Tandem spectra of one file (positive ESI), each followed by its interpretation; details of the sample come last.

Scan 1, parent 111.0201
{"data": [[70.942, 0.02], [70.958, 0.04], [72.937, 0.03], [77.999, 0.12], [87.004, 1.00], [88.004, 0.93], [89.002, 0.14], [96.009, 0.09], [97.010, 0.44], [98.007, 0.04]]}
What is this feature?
No confident match or formula. It comes off at 6.1 min.

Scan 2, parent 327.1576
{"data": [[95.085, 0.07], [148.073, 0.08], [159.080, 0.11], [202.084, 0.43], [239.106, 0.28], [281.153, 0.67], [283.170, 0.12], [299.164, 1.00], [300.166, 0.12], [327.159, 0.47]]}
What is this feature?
Composition C20H23O4+; not identified further. Confidence 1.00. It comes off at 5.4 min.
Peak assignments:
  95.085 C7H11+
  159.080 C11H11O+
  281.153 C19H21O2+ (CH2O2 lost)
  283.170 C19H23O2+ (CO2 lost)
  299.164 C19H23O3+ (CO lost)
  327.159 precursor
Ranked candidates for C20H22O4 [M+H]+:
  triptonolide, CC(C)c1ccc2c(c1O)C(=O)CC1C3=C(CCC21C)C(=O)OC3, p=23%
  CC(C)C1=CC2=CC3OC(=O)C4(C)CCC=C(C2=C(O)C1=O)C34C, p=11%
  CC(C)c1cc2c(cc1O)C1(C)CCCC3(C)C(=O)OC(=C31)C2=O, p=9%
  Triptoquinonide, CC(C)C1=CC(=O)C2=C(CCC3C4=C(CCC23C)C(=O)OC4)C1=O, p=5%
  none of these, p=52%

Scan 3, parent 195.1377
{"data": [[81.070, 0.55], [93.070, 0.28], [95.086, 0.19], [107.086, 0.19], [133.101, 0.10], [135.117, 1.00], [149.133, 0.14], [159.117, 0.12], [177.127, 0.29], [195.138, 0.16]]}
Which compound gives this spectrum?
Likely formula C12H18O2 ([M+H]+, ion C12H19O2+). Confidence 0.95. It comes off at 5.8 min.
Peak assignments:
  81.070 C6H9+
  93.070 C7H9+
  95.086 C7H11+
  107.086 C8H11+ (C4H8O2 lost)
  133.101 C10H13+ (C2H6O2 lost)
  135.117 C10H15+ (C2H4O2 lost)
  149.133 C11H17+ (CH2O2 lost)
  159.117 C12H15+ (2 H2O lost)
  177.127 C12H17O+ (H2O lost)
  195.138 precursor

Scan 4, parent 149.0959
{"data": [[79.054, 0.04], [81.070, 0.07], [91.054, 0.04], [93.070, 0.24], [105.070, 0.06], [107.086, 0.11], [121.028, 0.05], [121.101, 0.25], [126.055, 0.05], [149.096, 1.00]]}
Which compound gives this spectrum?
Composition C10H13O+; not identified further. Confidence 1.00. It comes off at 5.6 min.
Peak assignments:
  79.054 C6H7+ (C4H6O lost)
  81.070 C6H9+ (C4H4O lost)
  91.054 C7H7+ (C3H6O lost)
  93.070 C7H9+ (C3H4O lost)
  105.070 C8H9+ (C2H4O lost)
  107.086 C8H11+ (C2H2O lost)
  121.101 C9H13+ (CO lost)
  149.096 precursor
Ranked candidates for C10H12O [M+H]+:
  Mesitaldehyde, Cc1cc(C)c(C=O)c(C)c1, p=9%
  Cuminaldehyde, CC(C)c1ccc(C=O)cc1, p=3%
  2,4,5-trimethylbenzaldehyde, Cc1cc(C)c(C=O)cc1C, p=3%
  none of these, p=85%

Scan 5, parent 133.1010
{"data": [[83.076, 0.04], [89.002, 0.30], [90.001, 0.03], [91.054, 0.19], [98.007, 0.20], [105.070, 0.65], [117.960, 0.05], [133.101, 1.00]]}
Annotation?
Composition C10H13+; not identified further. Confidence 1.00. It comes off at 5.8 min.
Peak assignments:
  91.054 C7H7+ (C3H6 lost)
  105.070 C8H9+ (C2H4 lost)
  133.101 precursor

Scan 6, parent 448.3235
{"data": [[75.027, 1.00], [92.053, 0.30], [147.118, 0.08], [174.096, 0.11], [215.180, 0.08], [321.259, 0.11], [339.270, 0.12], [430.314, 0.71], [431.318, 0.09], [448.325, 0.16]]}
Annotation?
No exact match. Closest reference: Met-DCA, CSCCC(NC(=O)CCC(C)C1CCC2C3CCC4CC(O)CCC4(C)C3CC(O)C12C)C(=O)O ([M+H-H2O]+ 506.3299), shifted by -58.0055 (-C2H2O2). That gives C27H46NO2S+. Treat the relationship as a lead only. It comes off at 5.9 min.
Peak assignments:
  75.027 C3H7S+
  92.053 C3H10NS+
  147.118 C11H15+
  174.096 C8H16NOS+
  215.180 C16H23+
  321.259 C24H33+
  339.270 C24H35O+
  430.314 C27H44NOS+ (H2O lost)
  448.325 precursor

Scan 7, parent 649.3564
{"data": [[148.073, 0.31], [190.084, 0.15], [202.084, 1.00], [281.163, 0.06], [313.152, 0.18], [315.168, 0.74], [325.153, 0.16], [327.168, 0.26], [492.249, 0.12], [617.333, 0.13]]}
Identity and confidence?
No confident match or formula. It comes off at 5.4 min.

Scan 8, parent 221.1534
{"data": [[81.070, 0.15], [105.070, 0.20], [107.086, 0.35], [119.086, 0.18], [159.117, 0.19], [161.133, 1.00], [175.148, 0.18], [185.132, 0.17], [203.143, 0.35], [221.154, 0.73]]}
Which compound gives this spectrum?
Likely formula C14H20O2 ([M+H]+, ion C14H21O2+). Confidence 0.86. It comes off at 5.8 min.
Peak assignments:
  81.070 C6H9+
  105.070 C8H9+
  107.086 C8H11+
  119.086 C9H11+
  159.117 C12H15+ (C2H6O2 lost)
  161.133 C12H17+ (C2H4O2 lost)
  175.148 C13H19+ (CH2O2 lost)
  185.132 C14H17+ (2 H2O lost)
  203.143 C14H19O+ (H2O lost)
  221.154 precursor

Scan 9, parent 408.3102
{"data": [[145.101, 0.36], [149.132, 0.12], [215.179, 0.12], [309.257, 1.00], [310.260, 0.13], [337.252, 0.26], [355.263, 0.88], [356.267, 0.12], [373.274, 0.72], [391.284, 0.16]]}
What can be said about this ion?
C24H38O4, [M+NH4]+: 12-Ketolithocholic acid or an isomer (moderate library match). CC(CCC(=O)O)C1CCC2C3CCC4CC(O)CCC4(C)C3CC(=O)C12C. It comes off at 5.4 min.
Peak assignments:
  309.257 C23H33+ (CH9NO4 lost)
  337.252 C24H33O+ (H9NO3 lost)
  355.263 C24H35O2+ (2 H2O + NH3 lost)
  373.274 C24H37O3+ (H2O + NH3 lost)
  391.284 C24H39O4+ (NH3 lost)

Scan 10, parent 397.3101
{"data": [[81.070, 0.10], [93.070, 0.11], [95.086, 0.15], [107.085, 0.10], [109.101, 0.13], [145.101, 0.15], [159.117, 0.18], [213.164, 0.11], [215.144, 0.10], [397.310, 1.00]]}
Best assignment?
Composition C27H41O2+; not identified further. Confidence 1.00. It comes off at 5.8 min.
Peak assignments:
  81.070 C6H9+
  93.070 C7H9+
  95.086 C7H11+
  107.085 C8H11+
  109.101 C8H13+
  145.101 C11H13+
  159.117 C12H15+
  213.164 C16H21+
  215.144 C15H19O+
  397.310 precursor
Ranked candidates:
  3beta,7alpha-Dihydroxy-5-cholestenoate, CC(CCCC(C)C1CCC2C3C(O)C=C4CC(O)CCC4(C)C3CCC12C)C(=O)O as [M+H-2H2O]+, p=22%
  CC(CCCC(C)C1CCC2C3C=CC4=CC(O)CCC4(C)C3CCC12C)C(=O)O as [M+H-H2O]+, p=4%
  3beta,4beta-dihydroxycholest-5-en-26-oate, CC(CCCC(C)C1CCC2C3CC=C4C(O)C(O)CCC4(C)C3CCC12C)C(=O)O as [M+H-2H2O]+, p=4%
  none of these, p=70%

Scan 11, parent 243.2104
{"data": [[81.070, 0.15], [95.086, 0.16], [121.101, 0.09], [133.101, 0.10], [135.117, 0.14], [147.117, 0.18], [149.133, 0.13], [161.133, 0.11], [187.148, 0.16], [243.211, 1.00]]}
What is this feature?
Composition C18H27+; not identified further. Confidence 1.00. It comes off at 5.7 min.
Peak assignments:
  81.070 C6H9+
  95.086 C7H11+
  121.101 C9H13+
  133.101 C10H13+
  135.117 C10H15+
  147.117 C11H15+ (C7H12 lost)
  149.133 C11H17+ (C7H10 lost)
  161.133 C12H17+ (C6H10 lost)
  187.148 C14H19+ (C4H8 lost)
  243.211 precursor

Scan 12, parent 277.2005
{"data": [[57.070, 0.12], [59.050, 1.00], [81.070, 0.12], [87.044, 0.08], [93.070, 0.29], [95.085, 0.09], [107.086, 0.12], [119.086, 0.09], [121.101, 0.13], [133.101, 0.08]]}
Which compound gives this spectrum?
Ion formula probably C14H29O5+. Confidence 0.82. It comes off at 5.7 min.
Peak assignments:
  57.070 C4H9+
  59.050 C3H7O+
  81.070 C6H9+
  87.044 C4H7O2+
  93.070 C7H9+
  95.085 C7H11+
  107.086 C8H11+
  119.086 C9H11+
  121.101 C9H13+
  133.101 C10H13+

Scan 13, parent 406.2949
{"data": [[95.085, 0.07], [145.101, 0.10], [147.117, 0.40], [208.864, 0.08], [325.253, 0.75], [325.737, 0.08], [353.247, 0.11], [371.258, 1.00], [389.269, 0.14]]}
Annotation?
Composition C24H40NO4+; not identified further. Class: Steroids and steroid derivatives. Confidence 1.00. It comes off at 5.5 min.
Peak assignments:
  95.085 C7H11+
  145.101 C11H13+
  147.117 C11H15+
  325.253 C23H33O+ (CH7NO3 lost)
  353.247 C24H33O2+ (2 H2O + NH3 lost)
  371.258 C24H35O3+ (H2O + NH3 lost)
  389.269 C24H37O4+ (NH3 lost)

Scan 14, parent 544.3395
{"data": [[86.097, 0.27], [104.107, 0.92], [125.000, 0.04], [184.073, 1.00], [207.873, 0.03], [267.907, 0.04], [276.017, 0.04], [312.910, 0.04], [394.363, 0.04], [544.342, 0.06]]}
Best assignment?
Fragments are those of a lysophosphatidylcholine. Mass fits LPC 20:4, C28H50NO7P, as [M+H]+. The chain is known only by its carbons and double bonds. It comes off at 6.0 min.
Peak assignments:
  86.097 C5H12N+
  104.107 C5H14NO+
  184.073 C5H15NO4P+
  544.342 precursor

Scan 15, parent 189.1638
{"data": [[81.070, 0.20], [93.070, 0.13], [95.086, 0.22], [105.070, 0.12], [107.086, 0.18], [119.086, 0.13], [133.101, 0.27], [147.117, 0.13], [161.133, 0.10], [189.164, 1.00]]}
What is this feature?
Composition C14H21+; not identified further. Confidence 1.00. It comes off at 5.8 min.
Peak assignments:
  81.070 C6H9+
  93.070 C7H9+ (C7H12 lost)
  95.086 C7H11+ (C7H10 lost)
  105.070 C8H9+ (C6H12 lost)
  107.086 C8H11+ (C6H10 lost)
  119.086 C9H11+ (C5H10 lost)
  133.101 C10H13+ (C4H8 lost)
  147.117 C11H15+ (C3H6 lost)
  161.133 C12H17+ (C2H4 lost)
  189.164 precursor

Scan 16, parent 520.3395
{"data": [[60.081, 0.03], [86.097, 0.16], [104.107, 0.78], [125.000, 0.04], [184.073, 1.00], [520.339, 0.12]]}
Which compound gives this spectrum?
Level 3: LPC 18:2 | C26H50NO7P | [M+H]+. It comes off at 6.0 min.
Peak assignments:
  86.097 C5H12N+
  104.107 C5H14NO+
  184.073 C5H15NO4P+
  520.339 precursor

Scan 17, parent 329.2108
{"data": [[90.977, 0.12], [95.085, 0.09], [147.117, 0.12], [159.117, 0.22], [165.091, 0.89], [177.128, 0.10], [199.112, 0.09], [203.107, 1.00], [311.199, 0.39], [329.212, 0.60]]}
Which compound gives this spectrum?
Composition C21H29O3+; not identified further. Confidence 1.00. It comes off at 5.5 min.
Peak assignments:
  95.085 C7H11+
  147.117 C11H15+
  159.117 C12H15+
  165.091 C10H13O2+
  177.128 C12H17O+
  199.112 C14H15O+
  203.107 C13H15O2+
  329.212 precursor
Ranked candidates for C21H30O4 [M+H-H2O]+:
  7'-carboxy-alpha-tocotrienol, CC(=CCCC1(C)CCc2c(C)c(O)c(C)c(C)c2O1)CCC(=O)O, p=24%
  CCOC(=O)C(C)=CCCC1(C)CCc2c(C)c(O)c(C)c(C)c2O1, p=7%
  none of these, p=69%

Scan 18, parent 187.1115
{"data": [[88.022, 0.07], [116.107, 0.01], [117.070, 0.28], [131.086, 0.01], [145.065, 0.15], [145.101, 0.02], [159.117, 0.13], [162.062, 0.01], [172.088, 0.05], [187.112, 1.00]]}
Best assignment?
Composition C13H15O+; not identified further. Confidence 1.00. It comes off at 6.1 min.
Peak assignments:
  117.070 C9H9+ (C4H6O lost)
  131.086 C10H11+ (C3H4O lost)
  145.065 C10H9O+ (C3H6 lost)
  145.101 C11H13+ (C2H2O lost)
  159.117 C12H15+ (CO lost)
  172.088 C12H12O+•
  187.112 precursor

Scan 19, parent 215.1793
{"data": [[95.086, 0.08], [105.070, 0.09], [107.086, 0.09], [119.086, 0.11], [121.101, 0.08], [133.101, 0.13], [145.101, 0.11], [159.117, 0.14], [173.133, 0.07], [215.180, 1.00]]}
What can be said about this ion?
Composition C16H23+; not identified further. Confidence 1.00. It comes off at 5.8 min.
Peak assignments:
  95.086 C7H11+
  105.070 C8H9+
  107.086 C8H11+
  119.086 C9H11+ (C7H12 lost)
  121.101 C9H13+ (C7H10 lost)
  133.101 C10H13+ (C6H10 lost)
  145.101 C11H13+ (C5H10 lost)
  159.117 C12H15+ (C4H8 lost)
  173.133 C13H17+ (C3H6 lost)
  215.180 precursor

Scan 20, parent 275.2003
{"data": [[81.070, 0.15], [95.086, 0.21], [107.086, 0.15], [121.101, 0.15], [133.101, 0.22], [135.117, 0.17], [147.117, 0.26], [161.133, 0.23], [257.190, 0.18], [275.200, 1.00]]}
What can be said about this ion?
Composition C18H27O2+; not identified further. Confidence 1.00. It comes off at 5.7 min.
Peak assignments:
  81.070 C6H9+
  95.086 C7H11+
  107.086 C8H11+
  121.101 C9H13+
  133.101 C10H13+
  135.117 C10H15+
  147.117 C11H15+
  161.133 C12H17+
  257.190 C18H25O+ (H2O lost)
  275.200 precursor

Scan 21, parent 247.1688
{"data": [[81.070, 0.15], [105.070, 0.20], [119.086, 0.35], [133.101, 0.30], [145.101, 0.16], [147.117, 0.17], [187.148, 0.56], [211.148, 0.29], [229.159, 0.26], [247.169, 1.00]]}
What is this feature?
Composition C16H23O2+; not identified further. Confidence 1.00. It comes off at 5.7 min.
Peak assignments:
  81.070 C6H9+
  105.070 C8H9+
  119.086 C9H11+
  133.101 C10H13+
  145.101 C11H13+
  147.117 C11H15+
  187.148 C14H19+ (C2H4O2 lost)
  211.148 C16H19+ (2 H2O lost)
  229.159 C16H21O+ (H2O lost)
  247.169 precursor

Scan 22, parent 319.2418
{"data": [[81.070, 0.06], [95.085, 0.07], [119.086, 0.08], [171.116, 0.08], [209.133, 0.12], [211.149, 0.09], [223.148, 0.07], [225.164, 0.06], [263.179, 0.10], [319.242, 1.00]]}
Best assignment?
Composition C24H31+; not identified further. Confidence 0.90. It comes off at 5.4 min.
Peak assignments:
  81.070 C6H9+
  95.085 C7H11+
  119.086 C9H11+
  171.116 C13H15+
  209.133 C16H17+
  211.149 C16H19+
  223.148 C17H19+ (C7H12 lost)
  225.164 C17H21+ (C7H10 lost)
  263.179 C20H23+ (C4H8 lost)
  319.242 precursor

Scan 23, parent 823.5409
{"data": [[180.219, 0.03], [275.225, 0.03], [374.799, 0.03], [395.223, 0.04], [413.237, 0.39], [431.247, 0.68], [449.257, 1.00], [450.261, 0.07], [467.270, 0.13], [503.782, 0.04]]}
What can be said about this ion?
Unassigned. It comes off at 5.8 min.

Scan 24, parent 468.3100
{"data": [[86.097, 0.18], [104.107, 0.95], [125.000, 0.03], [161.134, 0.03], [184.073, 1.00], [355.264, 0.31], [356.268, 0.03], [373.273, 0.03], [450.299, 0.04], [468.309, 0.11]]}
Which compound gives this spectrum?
Fragments are those of a lysophosphatidylcholine. Mass fits LPC 14:0, C22H46NO7P, as [M+H]+. It comes off at 5.6 min.
Peak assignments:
  86.097 C5H12N+
  104.107 C5H14NO+
  184.073 C5H15NO4P+
  468.309 precursor

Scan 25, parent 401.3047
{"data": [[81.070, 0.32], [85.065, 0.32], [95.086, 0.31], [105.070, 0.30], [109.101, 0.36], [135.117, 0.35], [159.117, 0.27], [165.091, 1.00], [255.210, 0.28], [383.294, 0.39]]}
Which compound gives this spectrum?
Composition C26H41O3+; not identified further. Confidence 0.99. It comes off at 5.5 min.
Peak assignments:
  81.070 C6H9+
  85.065 C5H9O+
  95.086 C7H11+
  105.070 C8H9+
  109.101 C8H13+
  135.117 C10H15+
  159.117 C12H15+
  165.091 C10H13O2+
  255.210 C19H27+
  383.294 C26H39O2+ (H2O lost)

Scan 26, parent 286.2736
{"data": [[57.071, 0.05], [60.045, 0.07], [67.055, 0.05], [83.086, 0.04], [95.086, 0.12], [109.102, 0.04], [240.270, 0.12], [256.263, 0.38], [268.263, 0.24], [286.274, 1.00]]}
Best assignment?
Composition C17H36NO2+; not identified further. Confidence 1.00. It comes off at 5.8 min.
Peak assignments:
  57.071 C4H9+
  60.045 C2H6NO+
  67.055 C5H7+
  83.086 C6H11+
  95.086 C7H11+
  109.102 C8H13+
  256.263 C16H34NO+ (CH2O lost)
  268.263 C17H34NO+ (H2O lost)
  286.274 precursor

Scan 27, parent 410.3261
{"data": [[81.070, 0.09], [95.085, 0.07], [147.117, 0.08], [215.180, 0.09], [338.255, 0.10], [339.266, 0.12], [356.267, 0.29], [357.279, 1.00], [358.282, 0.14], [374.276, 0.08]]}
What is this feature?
Formula C24H40O4, ion [M+NH4]+. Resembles Deoxycholic acid (CC(CCC(=O)O)C1CCC2C3CCC4CC(O)CCC4(C)C3CC(O)C12C) but not peak for peak; possibly an isomer. The spectrum does not separate it from ChenoDeoxyCholic acid (CC(CCC(=O)O)C1CCC2C3C(O)CC4CC(O)CCC4(C)C3CCC12C). It comes off at 5.8 min.
Peak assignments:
  81.070 C6H9+
  95.085 C7H11+
  147.117 C11H15+
  215.180 C16H23+
  357.279 C24H37O2+ (2 H2O + NH3 lost)

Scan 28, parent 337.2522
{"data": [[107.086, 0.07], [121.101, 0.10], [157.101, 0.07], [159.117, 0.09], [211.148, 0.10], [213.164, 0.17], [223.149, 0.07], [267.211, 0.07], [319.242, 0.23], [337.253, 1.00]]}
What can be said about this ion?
Composition C24H33O+; not identified further. Confidence 0.99. It comes off at 5.8 min.
Peak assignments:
  107.086 C8H11+
  121.101 C9H13+
  157.101 C12H13+
  159.117 C12H15+
  211.148 C16H19+
  213.164 C16H21+
  223.149 C17H19+
  267.211 C20H27+ (C4H6O lost)
  319.242 C24H31+ (H2O lost)
  337.253 precursor

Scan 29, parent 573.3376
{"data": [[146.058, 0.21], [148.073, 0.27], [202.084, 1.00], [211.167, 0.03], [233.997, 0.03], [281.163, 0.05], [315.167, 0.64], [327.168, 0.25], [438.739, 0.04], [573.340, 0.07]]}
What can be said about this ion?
No annotation. It comes off at 5.7 min.

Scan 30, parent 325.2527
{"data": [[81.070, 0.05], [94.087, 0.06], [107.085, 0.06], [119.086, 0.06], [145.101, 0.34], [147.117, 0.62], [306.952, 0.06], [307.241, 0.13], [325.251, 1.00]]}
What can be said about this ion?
Ion formula probably C23H33O+. Confidence 0.90. It comes off at 5.5 min.
Peak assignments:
  81.070 C6H9+
  107.085 C8H11+
  119.086 C9H11+
  145.101 C11H13+
  147.117 C11H15+
  307.241 C23H31+ (H2O lost)
  325.251 precursor

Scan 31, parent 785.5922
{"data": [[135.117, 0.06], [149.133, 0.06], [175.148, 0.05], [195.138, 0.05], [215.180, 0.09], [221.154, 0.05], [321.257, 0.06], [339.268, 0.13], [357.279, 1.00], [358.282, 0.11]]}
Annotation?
Composition C48H81O8+; not identified further. Class: Steroids and steroid derivatives. Confidence 1.00. It comes off at 5.8 min.
Peak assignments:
  135.117 C10H15+
  149.133 C11H17+
  175.148 C13H19+
  195.138 C12H19O2+
  215.180 C16H23+
  221.154 C14H21O2+
  321.257 C24H33+
  339.268 C24H35O+
  357.279 C24H37O2+
Ranked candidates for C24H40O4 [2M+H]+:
  Deoxycholic acid, CC(CCC(=O)O)C1CCC2C3CCC4CC(O)CCC4(C)C3CC(O)C12C, p=30%
  ChenoDeoxyCholic acid, CC(CCC(=O)O)C1CCC2C3C(O)CC4CC(O)CCC4(C)C3CCC12C, p=13%
  Hyodeoxycholic acid, CC(CCC(=O)O)C1CCC2C3CC(O)C4CC(O)CCC4(C)C3CCC12C, p=5%
  CC(CCC(=O)O)C1CCC2C3CCC4CC(O)CCC4(C)C3C(O)CC12C, p=4%
  1beta,3alpha-Dihydroxy-5beta-cholan-24-oic Acid, CC(CCC(=O)O)C1CCC2C3CCC4CC(O)CC(O)C4(C)C3CCC12C, p=3%
  none of these, p=45%

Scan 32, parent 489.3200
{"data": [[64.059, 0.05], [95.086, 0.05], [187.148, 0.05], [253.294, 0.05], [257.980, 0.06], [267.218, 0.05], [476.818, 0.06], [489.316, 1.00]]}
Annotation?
No annotation. It comes off at 5.4 min.

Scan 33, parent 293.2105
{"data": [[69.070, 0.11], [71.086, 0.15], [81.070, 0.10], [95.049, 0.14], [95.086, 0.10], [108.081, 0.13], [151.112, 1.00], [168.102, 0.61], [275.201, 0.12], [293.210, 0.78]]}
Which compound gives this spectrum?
Composition C18H29O3+; not identified further. Confidence 1.00. It comes off at 6.0 min.
Peak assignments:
  69.070 C5H9+
  71.086 C5H11+
  81.070 C6H9+
  95.049 C6H7O+
  95.086 C7H11+
  151.112 C10H15O+
  275.201 C18H27O2+ (H2O lost)
  293.210 precursor

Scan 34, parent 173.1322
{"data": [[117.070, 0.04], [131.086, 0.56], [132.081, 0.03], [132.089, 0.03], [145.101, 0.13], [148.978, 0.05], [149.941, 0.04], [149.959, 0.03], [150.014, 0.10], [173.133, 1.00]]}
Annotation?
Composition C13H17+; not identified further. Confidence 0.99. It comes off at 5.4 min.
Peak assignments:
  117.070 C9H9+ (C4H8 lost)
  131.086 C10H11+ (C3H6 lost)
  145.101 C11H13+ (C2H4 lost)
  173.133 precursor

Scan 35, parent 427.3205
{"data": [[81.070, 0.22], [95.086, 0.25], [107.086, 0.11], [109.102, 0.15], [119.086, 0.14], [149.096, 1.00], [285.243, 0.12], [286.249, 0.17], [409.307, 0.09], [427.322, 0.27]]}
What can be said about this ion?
Composition C28H43O3+; not identified further. Confidence 1.00. It comes off at 5.5 min.
Peak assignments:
  81.070 C6H9+
  95.086 C7H11+
  107.086 C8H11+
  109.102 C8H13+
  119.086 C9H11+
  149.096 C10H13O+
  285.243 C17H33O3+
  427.322 precursor

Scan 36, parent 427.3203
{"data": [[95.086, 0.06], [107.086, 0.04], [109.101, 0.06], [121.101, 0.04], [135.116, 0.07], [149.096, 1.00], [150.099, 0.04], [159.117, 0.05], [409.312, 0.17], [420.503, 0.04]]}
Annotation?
Composition C28H43O3+; not identified further. Confidence 1.00. It comes off at 6.0 min.
Peak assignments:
  95.086 C7H11+
  107.086 C8H11+
  109.101 C8H13+
  135.116 C10H15+
  149.096 C10H13O+
  159.117 C12H15+
  409.312 C28H41O2+ (H2O lost)

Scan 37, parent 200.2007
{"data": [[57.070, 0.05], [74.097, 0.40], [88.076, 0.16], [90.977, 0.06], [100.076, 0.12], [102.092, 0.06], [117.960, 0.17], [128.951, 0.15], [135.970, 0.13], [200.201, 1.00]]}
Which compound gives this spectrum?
Likely formula C12H25NO ([M+H]+, ion C12H26NO+). Confidence 0.95. It comes off at 6.0 min.
Peak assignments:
  57.070 C4H9+
  74.097 C4H12N+
  88.076 C4H10NO+
  100.076 C5H10NO+
  102.092 C5H12NO+ (C7H14 lost)
  200.201 precursor
Ranked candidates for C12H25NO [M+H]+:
  N,N-diethyloctanamide, CCCCCCCC(=O)N(CC)CC, p=9%
  Dodecanamide, CCCCCCCCCCCC(N)=O, p=7%
  none of these, p=84%

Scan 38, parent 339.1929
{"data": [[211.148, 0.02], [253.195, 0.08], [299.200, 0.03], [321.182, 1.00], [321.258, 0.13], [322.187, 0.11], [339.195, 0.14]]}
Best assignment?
Likely formula C20H28O3 ([M+Na]+, ion C20H28NaO3+). Confidence 0.91. It comes off at 5.9 min.
Peak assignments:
  253.195 C19H25+ (CH3NaO3 lost)
  321.182 C20H26NaO2+ (H2O lost)
  339.195 precursor
Ranked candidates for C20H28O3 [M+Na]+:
  CC(C)(O)c1ccc2c(c1)CCC1C(C)(C(=O)O)CCCC21C, p=46%
  CC(C)c1ccc2c(c1)C(O)CC1C(C)(C(=O)O)CCCC21C, p=10%
  none of these, p=44%

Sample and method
Source: Rattus norvegicus
MS platform: Q Exactive
Preparation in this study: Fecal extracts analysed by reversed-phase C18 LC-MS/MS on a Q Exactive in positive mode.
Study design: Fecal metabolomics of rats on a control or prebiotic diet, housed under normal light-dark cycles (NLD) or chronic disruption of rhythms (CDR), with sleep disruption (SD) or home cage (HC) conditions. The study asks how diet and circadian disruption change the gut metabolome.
Treatment: prebiotic diet
Material: feces
Setting: normal light-dark cycle
Project: ONR Primary - Rat - fecal
Repository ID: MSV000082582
